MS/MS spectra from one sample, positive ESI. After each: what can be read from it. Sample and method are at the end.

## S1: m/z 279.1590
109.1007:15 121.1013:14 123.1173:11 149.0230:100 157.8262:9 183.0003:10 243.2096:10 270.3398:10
Likely formula C16H22O4 ([M+H]+, ion C16H23O4+). Likely class: Benzene and substituted derivatives. Estimated probability 0.96. Eluted at 1226 s.
Peak assignments: 149.0230 C8H5O3+; 123.1173 C9H15+; 121.1013 C9H13+; 109.1007 C8H13+
Structure candidates for C16H22O4 [M+H]+, most likely first: Dibutyl phthalate, CCCCOC(=O)c1ccccc1C(=O)OCCCC, p=30%; Diisobutyl phthalate, CC(C)COC(=O)c1ccccc1C(=O)OCC(C)C, p=4%; Octyl hydrogen phthalate, CCCCCCCCOC(=O)c1ccccc1C(=O)O, p=4%; not listed, p=62%

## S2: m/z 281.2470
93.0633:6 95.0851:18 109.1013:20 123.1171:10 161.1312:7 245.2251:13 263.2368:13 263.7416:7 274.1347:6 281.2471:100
The ion is C18H33O2+. Estimated probability 1.00. Eluted at 1033 s.
Peak assignments: 281.2471 C18H33O2+ precursor; 263.2368 C18H31O+ (loss of H2O); 245.2251 C18H29+ (loss of 2 H2O); 123.1171 C9H15+; 109.1013 C8H13+; 95.0851 C7H11+

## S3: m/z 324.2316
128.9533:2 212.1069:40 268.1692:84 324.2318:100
The ion is C22H30NO+. Estimated probability 1.00. Eluted at 1078 s.
Peak assignments: 324.2318 C22H30NO+ precursor; 268.1692 C18H22NO+ (loss of C4H8); 212.1069 C14H14NO+

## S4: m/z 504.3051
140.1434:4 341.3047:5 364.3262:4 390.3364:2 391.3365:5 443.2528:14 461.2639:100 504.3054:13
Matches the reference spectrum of LPE 18:0: C23H48NO7P, ion [M+Na]+. Class: lysophosphatidylethanolamine. Eluted at 1436 s.
Peak assignments: 504.3054 C23H48NNaO7P+ precursor; 461.2639 C21H43NaO7P+ (loss of C2H5N); 443.2528 C21H41NaO6P+ (loss of C2H7NO); 341.3047 C21H41O3+

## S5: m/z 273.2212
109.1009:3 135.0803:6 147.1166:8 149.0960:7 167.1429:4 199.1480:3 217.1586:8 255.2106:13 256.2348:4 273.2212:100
The ion is C19H29O+. Estimated probability 1.00. Eluted at 1017 s.
Peak assignments: 273.2212 C19H29O+ precursor; 255.2106 C19H27+ (loss of H2O); 217.1586 C15H21O+ (loss of C4H8); 199.1480 C15H19+ (loss of C4H10O); 167.1429 C11H19O+; 149.0960 C10H13O+; 147.1166 C11H15+; 135.0803 C9H11O+; 109.1009 C8H13+

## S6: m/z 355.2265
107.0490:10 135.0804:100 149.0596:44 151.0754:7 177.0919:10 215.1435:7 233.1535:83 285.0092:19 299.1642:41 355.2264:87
Likely formula C23H30O3 ([M+H]+, ion C23H31O3+). Estimated probability 0.97. Eluted at 1170 s.
Peak assignments: 355.2264 C23H31O3+ precursor; 299.1642 C19H23O3+ (loss of C4H8); 233.1535 C15H21O2+; 215.1435 C15H19O+; 151.0754 C9H11O2+; 149.0596 C9H9O2+; 135.0804 C9H11O+; 107.0490 C7H7O+

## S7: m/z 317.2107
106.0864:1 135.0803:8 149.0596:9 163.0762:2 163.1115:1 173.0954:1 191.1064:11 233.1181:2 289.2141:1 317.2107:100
The ion is C20H29O3+. Estimated probability 0.99. Eluted at 1210 s.
Peak assignments: 317.2107 C20H29O3+ precursor; 191.1064 C12H15O2+; 173.0954 C12H13O+; 163.1115 C11H15O+; 149.0596 C9H9O2+; 135.0803 C9H11O+

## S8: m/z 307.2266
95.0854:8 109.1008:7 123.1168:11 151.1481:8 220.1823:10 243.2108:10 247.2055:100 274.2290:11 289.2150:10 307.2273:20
The ion is C19H31O3+. Estimated probability 1.00. Eluted at 1041 s.
Peak assignments: 307.2273 C19H31O3+ precursor; 289.2150 C19H29O2+ (loss of H2O); 247.2055 C17H27O+ (loss of C2H4O2); 243.2108 C18H27+ (loss of CH2O2 + H2O); 151.1481 C11H19+; 123.1168 C9H15+; 109.1008 C8H13+; 95.0854 C7H11+

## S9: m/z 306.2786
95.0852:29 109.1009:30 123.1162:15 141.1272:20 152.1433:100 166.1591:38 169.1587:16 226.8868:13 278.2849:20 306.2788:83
The ion is C20H36NO+. Estimated probability 0.99. Eluted at 1259 s.
Peak assignments: 306.2788 C20H36NO+ precursor; 278.2849 C19H36N+ (loss of CO); 169.1587 C11H21O+; 166.1591 C11H20N+; 152.1433 C10H18N+; 141.1272 C9H17O+; 123.1162 C9H15+; 109.1009 C8H13+; 95.0852 C7H11+

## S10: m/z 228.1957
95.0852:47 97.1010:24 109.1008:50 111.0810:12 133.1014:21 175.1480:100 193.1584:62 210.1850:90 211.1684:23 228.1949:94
The ion is C13H26NO2+. Likely class: Fatty Acyls. Estimated probability 1.00. Eluted at 1211 s.
Peak assignments: 228.1949 C13H26NO2+ precursor; 211.1684 C13H23O2+ (loss of NH3); 210.1850 C13H24NO+ (loss of H2O); 193.1584 C13H21O+ (loss of H2O + NH3); 175.1480 C13H19+ (loss of 2 H2O + NH3); 133.1014 C10H13+ (loss of C3H13NO2); 111.0810 C7H11O+; 109.1008 C8H13+; 97.1010 C7H13+; 95.0852 C7H11+

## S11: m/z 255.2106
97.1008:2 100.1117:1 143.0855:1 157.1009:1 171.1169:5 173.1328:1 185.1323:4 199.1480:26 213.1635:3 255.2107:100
The ion is C19H27+. Estimated probability 1.00. Eluted at 1212 s.
Peak assignments: 255.2107 C19H27+ precursor; 213.1635 C16H21+ (loss of C3H6); 199.1480 C15H19+ (loss of C4H8); 185.1323 C14H17+ (loss of C5H10); 173.1328 C13H17+ (loss of C6H10); 171.1169 C13H15+ (loss of C6H12); 157.1009 C12H13+ (loss of C7H14); 143.0855 C11H11+; 97.1008 C7H13+
Structure candidates, most likely first: CC(C)c1ccc2c(c1)C(O)C1C(C)(C)CCCC21C as [M+H-H2O]+, p=14%; 4,5,5,8,8-pentamethyl-1,2,3,4,6,7-hexahydroanthracen-1-ol, CC1CCC(O)c2cc3c(cc21)C(C)(C)CCC3(C)C as [M+H-H2O]+, p=8%; 1,1,4a-trimethyl-7-propan-2-yl-3,4-dihydro-2H-fluorene, CC(C)c1ccc2c(c1)C=C1C(C)(C)CCCC12C as [M+H]+, p=3%; not listed, p=75%

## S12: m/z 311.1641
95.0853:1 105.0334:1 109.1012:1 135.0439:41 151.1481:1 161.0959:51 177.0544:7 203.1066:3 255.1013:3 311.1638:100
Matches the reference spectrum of Avobenzone. Formula C20H22O3, ion [M+H]+, structure COc1ccc(C(=O)CC(=O)c2ccc(C(C)(C)C)cc2)cc1. Regioisomers cannot be ruled out by MS2. Class: Phenylpropanoids and polyketides > Linear 1,3-diarylpropanoids. Eluted at 1184 s.
Peak assignments: 311.1638 C20H23O3+ precursor; 255.1013 C16H15O3+ (loss of C4H8); 203.1066 C13H15O2+; 177.0544 C10H9O3+; 161.0959 C11H13O+; 135.0439 C8H7O2+ methylenedioxybenzyl or methoxybenzoyl; 109.1012 C8H13+; 105.0334 C7H5O+ benzoyl; 95.0853 C7H11+

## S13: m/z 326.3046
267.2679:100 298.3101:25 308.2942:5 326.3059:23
Likely formula C20H39NO2 ([M+H]+, ion C20H40NO2+). Estimated probability 0.74. Eluted at 1418 s.
Peak assignments: 326.3059 C20H40NO2+ precursor; 308.2942 C20H38NO+ (loss of H2O); 298.3101 C19H40NO+ (loss of CO); 267.2679 C18H35O+ (loss of C2H5NO)
Structure candidates for C20H39NO2 [M+H]+, most likely first: N-(2-oxoethyl)octadecanamide, CCCCCCCCCCCCCCCCCC(=O)NCC=O, p=26%; not listed, p=74%

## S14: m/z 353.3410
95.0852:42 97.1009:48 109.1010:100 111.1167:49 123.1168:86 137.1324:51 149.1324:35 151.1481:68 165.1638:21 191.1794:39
Likely formula C23H44O2 ([M+H]+, ion C23H45O2+). Estimated probability 0.93. Eluted at 1398 s.
Peak assignments: 191.1794 C14H23+; 165.1638 C12H21+; 151.1481 C11H19+; 149.1324 C11H17+; 137.1324 C10H17+; 123.1168 C9H15+; 111.1167 C8H15+; 109.1010 C8H13+; 97.1009 C7H13+; 95.0852 C7H11+

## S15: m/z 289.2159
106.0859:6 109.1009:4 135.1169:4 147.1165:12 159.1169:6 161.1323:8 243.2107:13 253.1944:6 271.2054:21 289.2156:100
The ion is C19H29O2+. Estimated probability 1.00. Eluted at 1151 s.
Peak assignments: 289.2156 C19H29O2+ precursor; 271.2054 C19H27O+ (loss of H2O); 253.1944 C19H25+ (loss of 2 H2O); 243.2107 C18H27+ (loss of CH2O2); 161.1323 C12H17+; 159.1169 C12H15+; 147.1165 C11H15+; 135.1169 C10H15+; 109.1009 C8H13+

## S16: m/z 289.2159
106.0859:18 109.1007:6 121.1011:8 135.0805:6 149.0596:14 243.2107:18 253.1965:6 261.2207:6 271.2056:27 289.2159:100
The ion is C19H29O2+. Estimated probability 1.00. Eluted at 960 s.
Peak assignments: 289.2159 C19H29O2+ precursor; 271.2056 C19H27O+ (loss of H2O); 261.2207 C18H29O+ (loss of CO); 243.2107 C18H27+ (loss of CH2O2); 149.0596 C9H9O2+; 135.0805 C9H11O+; 121.1011 C9H13+; 109.1007 C8H13+

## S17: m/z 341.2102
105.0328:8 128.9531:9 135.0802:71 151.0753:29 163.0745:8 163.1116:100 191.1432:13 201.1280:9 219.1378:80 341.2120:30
The ion is C22H29O3+. Estimated probability 1.00. Eluted at 1015 s.
Peak assignments: 341.2120 C22H29O3+ precursor; 219.1378 C14H19O2+; 201.1280 C14H17O+; 191.1432 C13H19O+; 163.1116 C11H15O+; 163.0745 C10H11O2+; 151.0753 C9H11O2+; 135.0802 C9H11O+; 105.0328 C7H5O+

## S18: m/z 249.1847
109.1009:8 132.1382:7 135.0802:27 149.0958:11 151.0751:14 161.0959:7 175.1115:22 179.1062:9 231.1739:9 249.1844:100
Likely formula C16H24O2 ([M+H]+, ion C16H25O2+). Estimated probability 0.96. Eluted at 1229 s.
Peak assignments: 249.1844 C16H25O2+ precursor; 231.1739 C16H23O+ (loss of H2O); 179.1062 C11H15O2+ (loss of C5H10); 175.1115 C12H15O+ (loss of C4H10O); 161.0959 C11H13O+ (loss of C5H12O); 151.0751 C9H11O2+ (loss of C7H14); 149.0958 C10H13O+; 135.0802 C9H11O+; 109.1009 C8H13+

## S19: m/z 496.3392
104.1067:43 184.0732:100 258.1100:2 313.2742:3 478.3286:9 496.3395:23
Level 3: LPC 16:0 | C24H50NO7P | [M+H]+. The spectrum gives chain length, not branching or attachment site. Eluted at 1246 s.
Peak assignments: 496.3395 C24H51NO7P+ precursor; 478.3286 C24H49NO6P+ (loss of H2O); 184.0732 C5H15NO4P+; 104.1067 C5H14NO+

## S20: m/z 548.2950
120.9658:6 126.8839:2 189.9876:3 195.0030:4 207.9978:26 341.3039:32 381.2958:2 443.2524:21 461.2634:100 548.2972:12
Lipid LPS 18:0 (C24H48NO9P, [M+Na]+); chains and positions are not fixed. Estimated probability 0.92. Eluted at 1149 s.
Peak assignments: 548.2972 C24H48NNaO9P+ precursor; 461.2634 C21H43NaO7P+ (loss of C3H5NO2); 443.2524 C21H41NaO6P+; 341.3039 C21H41O3+; 207.9978 C3H8NNaO6P+; 195.0030 C3H9NaO6P+

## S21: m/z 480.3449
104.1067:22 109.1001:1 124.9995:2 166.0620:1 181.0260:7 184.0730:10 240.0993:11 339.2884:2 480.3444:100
Likely formula C24H50NO6P ([M+H]+, ion C24H51NO6P+). Estimated probability 0.96. Eluted at 1281 s.
Peak assignments: 480.3444 C24H51NO6P+ precursor; 339.2884 C21H39O3+; 240.0993 C8H19NO5P+; 184.0730 C5H15NO4P+; 181.0260 C5H10O5P+; 124.9995 C2H6O4P+; 104.1067 C5H14NO+

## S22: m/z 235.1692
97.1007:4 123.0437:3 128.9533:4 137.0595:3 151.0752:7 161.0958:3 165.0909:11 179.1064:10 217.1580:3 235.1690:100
The ion is C15H23O2+. Estimated probability 1.00. Eluted at 1074 s.
Peak assignments: 235.1690 C15H23O2+ precursor; 217.1580 C15H21O+ (loss of H2O); 179.1064 C11H15O2+ (loss of C4H8); 165.0909 C10H13O2+ (loss of C5H10); 161.0958 C11H13O+ (loss of C4H10O); 151.0752 C9H11O2+ (loss of C6H12); 137.0595 C8H9O2+ (loss of C7H14); 123.0437 C7H7O2+; 97.1007 C7H13+

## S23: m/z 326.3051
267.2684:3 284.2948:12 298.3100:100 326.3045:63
The ion is C20H40NO2+. Estimated probability 1.00. Eluted at 1237 s.
Peak assignments: 326.3045 C20H40NO2+ precursor; 298.3100 C19H40NO+ (loss of CO); 284.2948 C18H38NO+ (loss of C2H2O)

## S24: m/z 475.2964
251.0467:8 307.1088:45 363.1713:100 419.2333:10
Likely formula C28H43O4P ([M+H]+, ion C28H44O4P+). Likely class: Organic phosphoric acids and derivatives. Estimated probability 0.99. Eluted at 1076 s.
Peak assignments: 419.2333 C24H36O4P+ (loss of C4H8); 363.1713 C20H28O4P+; 307.1088 C16H20O4P+; 251.0467 C12H12O4P+
Structure candidates for C28H43O4P [M+H]+, most likely first: bis(2,4-ditert-butylphenyl) hydrogen phosphate, CC(C)(C)c1ccc(OP(=O)(O)Oc2ccc(C(C)(C)C)cc2C(C)(C)C)c(C(C)(C)C)c1, p=36%; not listed, p=64%

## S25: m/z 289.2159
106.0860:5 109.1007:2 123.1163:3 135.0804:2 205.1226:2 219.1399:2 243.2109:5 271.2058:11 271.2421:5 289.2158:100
The ion is C19H29O2+. Estimated probability 1.00. Eluted at 1088 s.
Peak assignments: 289.2158 C19H29O2+ precursor; 271.2058 C19H27O+ (loss of H2O); 243.2109 C18H27+ (loss of CH2O2); 205.1226 C13H17O2+ (loss of C6H12); 135.0804 C9H11O+; 123.1163 C9H15+; 109.1007 C8H13+

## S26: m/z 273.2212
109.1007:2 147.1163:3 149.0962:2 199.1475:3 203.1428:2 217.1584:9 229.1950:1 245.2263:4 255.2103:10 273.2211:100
The ion is C19H29O+. Estimated probability 1.00. Eluted at 1124 s.
Peak assignments: 273.2211 C19H29O+ precursor; 255.2103 C19H27+ (loss of H2O); 245.2263 C18H29+ (loss of CO); 229.1950 C17H25+ (loss of C2H4O); 217.1584 C15H21O+ (loss of C4H8); 203.1428 C14H19O+ (loss of C5H10); 199.1475 C15H19+ (loss of C4H10O); 149.0962 C10H13O+; 147.1163 C11H15+; 109.1007 C8H13+

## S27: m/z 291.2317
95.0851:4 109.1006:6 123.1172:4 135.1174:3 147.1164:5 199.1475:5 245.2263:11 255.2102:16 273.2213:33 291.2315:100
Likely formula C19H30O2 ([M+H]+, ion C19H31O2+). Estimated probability 0.94. Eluted at 1032 s.
Peak assignments: 291.2315 C19H31O2+ precursor; 273.2213 C19H29O+ (loss of H2O); 255.2102 C19H27+ (loss of 2 H2O); 245.2263 C18H29+ (loss of CH2O2); 147.1164 C11H15+; 135.1174 C10H15+; 123.1172 C9H15+; 109.1006 C8H13+; 95.0851 C7H11+

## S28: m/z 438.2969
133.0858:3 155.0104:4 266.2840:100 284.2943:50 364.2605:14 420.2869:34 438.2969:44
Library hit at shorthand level: LPE O-16:1 | C21H44NO6P | [M+H]+. Belongs to ether lysophosphatidylethanolamine. Eluted at 1269 s.
Peak assignments: 438.2969 C21H45NO6P+ precursor; 420.2869 C21H43NO5P+ (loss of H2O); 364.2605 C18H39NO4P+ (loss of C3H6O2); 284.2943 C18H38NO+; 266.2840 C18H36N+; 155.0104 C3H8O5P+

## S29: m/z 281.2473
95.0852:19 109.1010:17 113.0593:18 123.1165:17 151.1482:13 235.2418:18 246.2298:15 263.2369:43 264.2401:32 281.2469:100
The ion is C18H33O2+. Estimated probability 1.00. Eluted at 1276 s.
Peak assignments: 281.2469 C18H33O2+ precursor; 263.2369 C18H31O+ (loss of H2O); 235.2418 C17H31+ (loss of CH2O2); 151.1482 C11H19+; 123.1165 C9H15+; 113.0593 C6H9O2+; 109.1010 C8H13+; 95.0852 C7H11+

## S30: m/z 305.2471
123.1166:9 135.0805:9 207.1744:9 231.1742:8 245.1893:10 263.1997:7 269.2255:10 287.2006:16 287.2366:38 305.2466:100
Likely formula C20H32O2 ([M+H]+, ion C20H33O2+). Estimated probability 0.92. Eluted at 997 s.
Peak assignments: 305.2466 C20H33O2+ precursor; 287.2366 C20H31O+ (loss of H2O); 269.2255 C20H29+ (loss of 2 H2O); 263.1997 C17H27O2+ (loss of C3H6); 245.1893 C17H25O+ (loss of C3H8O); 231.1742 C16H23O+ (loss of C4H10O); 207.1744 C14H23O+ (loss of C6H10O); 135.0805 C9H11O+; 123.1166 C9H15+
Structure candidates for C20H32O2 [M+H]+, most likely first: oryzalexin D, C=CC1(C)C=C2C(O)CC3C(C)(C)C(O)CCC3(C)C2CC1, p=6%; CC1=CC23CC(O)C4C(C)(C)CCCC4(C)C2CCC1C3O, p=4%; Isoamijiol, C=C1C(O)CCC2(C)CCC3=C(C(C)C)CCC3(C)CC12O, p=3%; not listed, p=87%

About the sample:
Organism or sample type: Homo sapiens
Instrument: LTQ Orbitrap Velos
Preparation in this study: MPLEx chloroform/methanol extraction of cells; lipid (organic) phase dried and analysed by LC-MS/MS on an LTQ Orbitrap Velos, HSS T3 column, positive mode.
Sample metadata: material: primary lung fibroblasts; time: 12 h; method: lipidomics LC-MS/MS, positive mode, HSS T3, LTQ Orbitrap Velos; treatment: icMERS-CoV infection
Dataset: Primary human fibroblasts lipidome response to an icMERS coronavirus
